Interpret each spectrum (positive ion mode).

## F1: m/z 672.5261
dominant: [133.0861 [C6H13O3+],89.0603 [C4H9O2+]]
intermediate: [285.2788 [C18H37O2+],177.1123 [C8H17O4+],117.0913 [C6H13O2+],97.1018 [C7H13+],87.0447 [C4H7O2+],85.1018 [C6H13+],83.0862 [C6H11+]]
minor: [655.4977,329.3044,123.0806,111.1172 [C8H15+],109.1015]
ID: C34H74NO11+; most likely C34H70O11 as [M+NH4]+. No structure assigned. Likely class: Organooxygen compounds. Observed at 11.3 min.
Structure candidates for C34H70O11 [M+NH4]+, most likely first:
- CCCCCCCCCCCCCCOCCOCCOCCOCCOCCOCCOCCOCCOCCOCCO: 50%
- not listed: 50%

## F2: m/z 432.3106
dominant: [432.3112 [precursor],414.3005 [C26H40NO3+],325.2740 [C20H37O3+],135.0807 [C9H11O+],133.1013 [C10H13+],123.1170 [C9H15+],123.0807,121.1015,119.0858 [C9H11+],109.1016 [C8H13+],107.0859 [C8H11+],95.0861 [C7H11+],89.0603,81.0705 [C6H9+]]
ID: Composition C26H42NO4+; not identified further. Observed at 11.2 min.

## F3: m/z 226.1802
dominant: [226.1799 [precursor],209.1534 [C13H21O2+],191.1428 [C13H19O+],173.1323 [C13H17+],163.1479 [C12H19+],149.1324 [C11H17+],131.0855 [C10H11+],121.1013,107.0858 [C8H11+],95.0859 [C7H11+],93.0703 [C7H9+],81.0704 [C6H9+],79.0548 [C6H7+]]
intermediate: [147.1167 [C11H15+]]
ID: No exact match. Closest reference: Brassylic acid, O=C(O)CCCCCCCCCCCC(=O)O ([M+H-H2O]+ 227.1642), shifted by -0.9840 (+HN -O). Ion formula C13H24NO2+. Likely change: O replaced by NH (such as acid to amide). The link is tentative. Observed at 11.4 min.

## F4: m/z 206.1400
dominant: [206.1398 [precursor],189.1135 [C10H13N4+],165.1135 [C8H13N4+],164.0931 [C7H10N5+],163.0977 [C8H11N4+],148.0869 [C8H10N3+],124.0872 [C6H10N3+],122.0716 [C6H8N3+],112.0873 [C5H10N3+]]
intermediate: [138.1027 [C7H12N3+],123.0919,109.0764 [C6H9N2+],97.0766 [C5H9N2+],95.0609 [C5H7N2+]]
ID: Composition C10H16N5+; not identified further. Observed at 11.7 min.

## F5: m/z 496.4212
dominant: [133.0860,89.0602]
intermediate: [479.3941 [C26H55O7+],285.2785,283.1748 [C12H27O7+],177.1121,117.0912 [C6H13O2+],97.1016 [C7H13+],85.1017 [C6H13+]]
minor: [83.0861 [C6H11+]]
ID: C26H58NO7+; most likely C26H54O7 as [M+NH4]+. No structure assigned. Likely class: Organooxygen compounds. Observed at 11.3 min.
Structure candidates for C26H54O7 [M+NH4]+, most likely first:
- 3,6,9,12,15,18-Hexaoxadotriacontan-1-ol, CCCCCCCCCCCCCCOCCOCCOCCOCCOCCOCCO: 58%
- not listed: 42%

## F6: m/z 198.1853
dominant: [198.1854 [precursor],181.1587 [C12H21O+],163.1481 [C12H19+],121.1014,114.0917 [C6H12NO+],111.0808 [C7H11O+],107.0859 [C8H11+],100.0761 [C5H10NO+],97.1017 [C7H13+],97.0653 [C6H9O+],95.0860 [C7H11+],83.0861 [C6H11+],81.0705 [C6H9+]]
intermediate: [93.0704 [C7H9+]]
ID: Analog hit: 3-hydroxylauric acid | CCCCCCCCCC(O)CC(=O)O | [M+H-H2O]+ | delta -0.9840 | +HN -O. That gives C12H24NO+. Reads as O replaced by NH (such as acid to amide). Observed at 11.4 min.

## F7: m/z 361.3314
dominant: [151.0967 [C6H15O4+],133.0861,109.1017 [C8H13+],89.0603,85.1017 [C6H13+]]
intermediate: [149.1324 [C11H17+],123.0808,121.1016,119.0860 [C9H11+],107.0861 [C8H11+],97.1016 [C7H13+],95.0860 [C7H11+],83.0862 [C6H11+],81.0706 [C6H9+]]
ID: Composition C21H45O4+; not identified further. Observed at 11.6 min.

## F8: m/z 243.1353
dominant: [243.1361 [precursor],220.1194,202.1087 [C10H12N5+],179.0928,161.0822 [C8H9N4+]]
intermediate: [203.1169,163.0977 [C8H11N4+],120.0560 [C6H6N3+]]
minor: [216.1246 [C11H14N5+],178.9602,175.0981 [C9H11N4+],134.0711 [C7H8N3+],97.0653,95.0609]
ID: Composition C12H15N6+; not identified further. This ion alone may not settle the call. Observed at 11.8 min.

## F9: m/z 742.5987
dominant: [333.2787 [C22H37O2+],331.2631 [C22H35O2+],261.2578 [C19H33+],259.2421 [C19H31+],189.1637 [C14H21+],177.1639 [C13H21+],135.1169 [C10H15+],95.0860 [C7H11+]]
intermediate: [205.1949 [C15H25+],149.1324 [C11H17+],125.1327 [C9H17+],123.1170 [C9H15+],109.1015 [C8H13+],81.0704 [C6H9+]]
ID: C46H80NO6+; most likely C46H76O6 as [M+NH4]+. No structure assigned. Observed at 11.8 min.

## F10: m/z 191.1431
dominant: [191.1434 [precursor],173.1326 [C13H17+],150.1026,149.0823,147.1169 [C11H15+],131.0857 [C10H11+],107.0859 [C8H11+],93.0704 [C7H9+]]
intermediate: [148.0870,145.1012 [C11H13+],121.1014,109.0764,95.0860 [C7H11+],81.0704 [C6H9+]]
ID: Composition C13H19O+; not identified further. Observed at 11.4 min.

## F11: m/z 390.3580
dominant: [151.0966 [C6H15O4+],89.0603]
intermediate: [239.1786,150.0267,149.0234,133.0860,123.1174 [C9H15+],123.0807,109.1015 [C8H13+],109.0652 [C7H9O+],107.0860 [C8H11+],95.0862 [C7H11+],83.0860 [C6H11+],81.0705 [C6H9+]]
ID: Composition C22H48NO4+; not identified further. This ion alone may not settle the call. Observed at 11.3 min.

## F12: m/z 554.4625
dominant: [133.0861,89.0603]
intermediate: [537.4363 [C29H61O8+],418.9959,355.0705,327.2010 [C14H31O8+],177.1124,123.0808,117.0912 [C6H13O2+],109.1016 [C8H13+],97.1018 [C7H13+],95.0861 [C7H11+],85.1018 [C6H13+],83.0862 [C6H11+]]
ID: C29H64NO8+; most likely C29H60O8 as [M+NH4]+. No structure assigned. Likely class: Organooxygen compounds. Observed at 11.6 min.
Structure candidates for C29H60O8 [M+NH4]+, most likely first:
- CCCCCCCCCCCCCCCOCCOCCOCCOCCOCCOCCOCCO: 48%
- not listed: 52%

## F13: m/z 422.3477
dominant: [209.1019 [C8H17O6+],191.0914 [C8H15O5+],163.0965 [C7H15O4+],147.1016 [C7H15O3+],103.0758 [C5H11O2+],103.0394 [C4H7O3+],89.0602,87.0446 [C4H7O2+],85.1018 [C6H13+]]
intermediate: [405.3203,285.2787 [C18H37O2+],149.0234,123.0807,77.0603 [C3H9O2+]]
ID: C22H48NO6+; most likely C22H44O6 as [M+NH4]+. No structure assigned. Observed at 11.2 min.
Structure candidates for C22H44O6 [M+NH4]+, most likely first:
- 2-[2-[2-(2-tetradecoxyethoxy)ethoxy]ethoxy]acetic acid, CCCCCCCCCCCCCCOCCOCCOCCOCC(=O)O: 18%
- not listed: 82%

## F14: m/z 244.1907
dominant: [226.1801 [C13H24NO2+],209.1536 [C13H21O2+],191.1430 [C13H19O+],181.1586 [C12H21O+],173.1325 [C13H17+],163.1481 [C12H19+],133.1013 [C10H13+],121.1014,107.0859 [C8H11+],97.1016 [C7H13+],95.0860 [C7H11+],93.0704 [C7H9+],83.0861 [C6H11+],81.0705 [C6H9+]]
ID: Composition C13H26NO3+; not identified further. Observed at 11.4 min.
Structure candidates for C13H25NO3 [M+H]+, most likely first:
- 13-amino-13-oxotridecanoic acid, NC(=O)CCCCCCCCCCCC(=O)O (in silico): 13%
- not listed: 87%

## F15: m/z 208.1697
dominant: [191.1432 [C13H19O+],173.1326 [C13H17+],149.1326 [C11H17+],131.0857 [C10H11+],107.0859 [C8H11+],95.0860 [C7H11+],93.0704 [C7H9+],81.0705 [C6H9+]]
intermediate: [208.1702 [precursor],166.1087,165.1135,163.1482 [C12H19+],150.1025,147.1169 [C11H15+]]
ID: Composition C13H22NO+; not identified further. Observed at 11.4 min.

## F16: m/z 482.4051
dominant: [133.0861,117.0914 [C6H13O2+],89.0603]
intermediate: [465.3792 [C25H53O7+],283.1752 [C12H27O7+],177.1124,175.1330 [C9H19O3+],123.0807,121.1014,109.1016 [C8H13+],103.0758 [C5H11O2+],95.0860 [C7H11+],85.1018 [C6H13+],83.0862 [C6H11+]]
ID: C25H56NO7+; most likely C25H52O7 as [M+NH4]+. No structure assigned. Likely class: Organooxygen compounds. Observed at 11.1 min.
Structure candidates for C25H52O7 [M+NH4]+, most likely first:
- CCCCCCCCCCCCCOCCOCCOCCOCCOCCOCCO: 30%
- CC(C)CCCCCCCCCCOCCOCCOCCOCCOCCOCCO: 9%
- not listed: 61%

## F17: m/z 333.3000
dominant: [151.0966 [C6H15O4+],89.0603,85.1018 [C6H13+]]
intermediate: [133.0861,123.1171,107.0707 [C4H11O3+]]
minor: [121.1014,109.1015,95.0861,81.0705]
ID: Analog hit: Triethylene Glycol Monododecyl Ether | CCCCCCCCCCCCOCCOCCOCCO | [M+H]+ | delta +14.0157 | +CH2. Ion C19H41O4+, neutral C19H40O4. The formula is firmer than the structure. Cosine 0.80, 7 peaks. Observed at 11.2 min.

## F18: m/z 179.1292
dominant: [179.1290 [precursor],137.0823 [C6H9N4+],95.0609 [C5H7N2+]]
intermediate: [162.1026 [C9H12N3+],138.1026 [C7H12N3+],138.0663,136.0871 [C7H10N3+],121.0764 [C7H9N2+],120.0559 [C6H6N3+],111.0920 [C6H11N2+],110.0717 [C5H8N3+],97.0765 [C5H9N2+],96.0562 [C4H6N3+]]
minor: [161.0826]
ID: Composition C9H15N4+; not identified further. Observed at 11.8 min.

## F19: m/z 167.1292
dominant: [125.0823 [C5H9N4+]]
intermediate: [167.1289 [precursor],150.1025 [C8H12N3+],109.0764 [C6H9N2+]]
minor: [126.1026,124.0871]
ID: C8H15N4+; most likely C8H14N4 as [M+H]+. No structure assigned. Observed at 11.7 min.

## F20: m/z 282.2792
dominant: [282.2791 [precursor],265.2526 [C18H33O+],247.2421 [C18H31+],135.1170 [C10H15+],109.1016 [C8H13+],97.1017 [C7H13+],95.0861 [C7H11+],83.0862 [C6H11+],81.0705 [C6H9+]]
intermediate: [149.1326 [C11H17+],121.1015,114.0917 [C6H12NO+],111.1173 [C8H15+],107.0860 [C8H11+]]
ID: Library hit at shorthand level: FA 18:1 amide | C18H35NO | [M+H]+. Belongs to fatty acid amide. Observed at 11.3 min.

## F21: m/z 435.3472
dominant: [417.3337,399.3247,355.2823,147.1169 [C11H15+],135.1168 [C10H15+],133.1013 [C10H13+],123.1170 [C9H15+],123.0807,121.1014,109.1016 [C8H13+],107.0859 [C8H11+],95.0860 [C7H11+],83.0861 [C6H11+],81.0705 [C6H9+]]
ID: Composition C27H47O4+; not identified further. Observed at 11.7 min.
Structure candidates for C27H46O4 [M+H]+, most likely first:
- CC(C)CCCC(C)C1CCC2C3OC(=O)CC4C(O)C(O)CCC4(C)C3CCC12C: 4%
- CC(C)CCCC(C)C1CCC2C3CCC(CC(=O)O)C(C)(CC(=O)O)C3CCC12C: 4%
- CC(C)CCCC(C)C1CCC2C3CC(=O)OC(C)(CCCCC(=O)O)C3CCC12C: 3%
- not listed: 89%

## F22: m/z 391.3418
dominant: [195.1228 [C8H19O5+],133.0861,89.0603]
intermediate: [391.3435 [precursor],177.1124,151.0965 [C6H15O4+],149.0234,123.0807,107.0707 [C4H11O3+],85.1018 [C6H13+]]
minor: [109.1015 [C8H13+],97.1016 [C7H13+],95.0860 [C7H11+],83.0861 [C6H11+]]
ID: Composition C22H47O5+; not identified further. Likely class: Organooxygen compounds. Observed at 11.4 min.

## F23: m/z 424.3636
dominant: [360.3107 [C20H42NO4+],103.0758 [C5H11O2+],89.0603,87.0447 [C4H7O2+],85.1018 [C6H13+]]
intermediate: [301.2735,257.2476,149.0235,147.1017 [C7H15O3+],123.0808,121.0862,111.1171 [C8H15+],97.1017 [C7H13+],86.0606]
ID: Composition C22H50NO6+; not identified further. Observed at 11.3 min.

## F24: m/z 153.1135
dominant: [153.1134 [precursor],136.0869 [C7H10N3+],112.0872 [C5H10N3+],111.0916 [C6H11N2+],111.0796,110.0717 [C5H8N3+],95.0609 [C5H7N2+]]
intermediate: [109.0764 [C6H9N2+],85.0766 [C4H9N2+]]
minor: [135.0798,126.1027 [C6H12N3+],83.0610]
ID: Composition C7H13N4+; not identified further. Observed at 11.7 min.

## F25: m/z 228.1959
dominant: [193.1588 [C13H21O+],175.1482 [C13H19+],133.1013 [C10H13+],109.1015 [C8H13+],97.1016 [C7H13+],95.0860 [C7H11+],83.0861 [C6H11+],81.0705 [C6H9+]]
intermediate: [228.1960 [precursor],151.1481 [C11H19+],147.1168 [C11H15+],119.0858 [C9H11+],111.0808 [C7H11O+],93.0704 [C7H9+]]
ID: Composition C13H26NO2+; not identified further. Likely class: Fatty Acyls. Observed at 11.5 min.

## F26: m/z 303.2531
dominant: [135.0653 [C5H11O4+],117.0549 [C5H9O3+],103.0394 [C4H7O3+]]
minor: [85.1018 [C6H13+],75.0447]
ID: C17H35O4+; most likely C17H34O4 as [M+H]+. No structure assigned. Observed at 11.2 min.

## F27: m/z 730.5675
dominant: [173.1537 [C10H21O2+],117.0913 [C6H13O2+],115.1121 [C7H15O+]]
intermediate: [231.1956 [C13H27O3+],175.1330 [C9H19O3+],101.0966 [C6H13O+]]
minor: [650.4540,605.4244,115.0757 [C6H11O2+],97.1017 [C7H13+]]
ID: C37H80NO12+; most likely C37H76O12 as [M+NH4]+. No structure assigned. Likely class: Organooxygen compounds. Observed at 11.1 min.
Structure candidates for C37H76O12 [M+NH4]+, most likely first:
- CCCCOCC(C)OCC(C)OCC(C)OCC(C)OCC(C)OCC(C)OCC(C)OCC(C)OCC(C)OCC(C)OCC(C)O: 38%
- CCCCOC(C)COC(C)COC(C)COC(C)COC(C)COC(C)COC(C)COC(C)COC(C)COC(C)COC(C)CO: 13%
- CCCCOCCCOCCCOCCCOCCCOCCCOCCCOCCCOCCCOCCCOCCCOCCCO: 3%
- not listed: 46%

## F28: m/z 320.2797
dominant: [135.0653 [C5H11O4+],117.0549 [C5H9O3+],103.0394 [C4H7O3+]]
intermediate: [303.2530 [C17H35O4+]]
minor: [85.1018 [C6H13+]]
ID: Composition C17H38NO4+; not identified further. Observed at 11.2 min.

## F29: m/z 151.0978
dominant: [151.0977 [precursor],111.0794,110.0717 [C5H8N3+]]
intermediate: [134.0713 [C7H8N3+],124.0871 [C6H10N3+],109.0764 [C6H9N2+],83.0610 [C4H7N2+]]
minor: [109.0648,107.0608,95.0861,93.0452 [C5H5N2+],84.0562 [C3H6N3+],82.0657 [C5H8N+],81.0453]
ID: Composition C7H11N4+; not identified further. Observed at 11.8 min.

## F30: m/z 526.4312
dominant: [133.0861,89.0603]
intermediate: [509.4053 [C27H57O8+],327.2012 [C14H31O8+],271.2632 [C17H35O2+],177.1123,123.1171 [C9H15+],123.0807,121.1014,117.0912 [C6H13O2+],109.1016 [C8H13+],97.1017 [C7H13+],95.0860 [C7H11+],85.1018 [C6H13+]]
ID: C27H60NO8+; most likely C27H56O8 as [M+NH4]+. No structure assigned. Likely class: Organooxygen compounds. Observed at 11.1 min.
Structure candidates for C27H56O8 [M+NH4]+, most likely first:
- CCCCCCCCCCCCCOCCOCCOCCOCCOCCOCCOCCO: 19%
- CCCCCCCCCCCC(C)OCCOCCOCCOCCOCCOCCOCCO (in silico): 10%
- not listed: 71%

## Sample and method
Species named by the depositors: Bacillariophyta
Acquired on: Q Exactive
Preparation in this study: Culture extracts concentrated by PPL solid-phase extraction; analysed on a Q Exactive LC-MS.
Extract: PPL solid-phase extraction
Study: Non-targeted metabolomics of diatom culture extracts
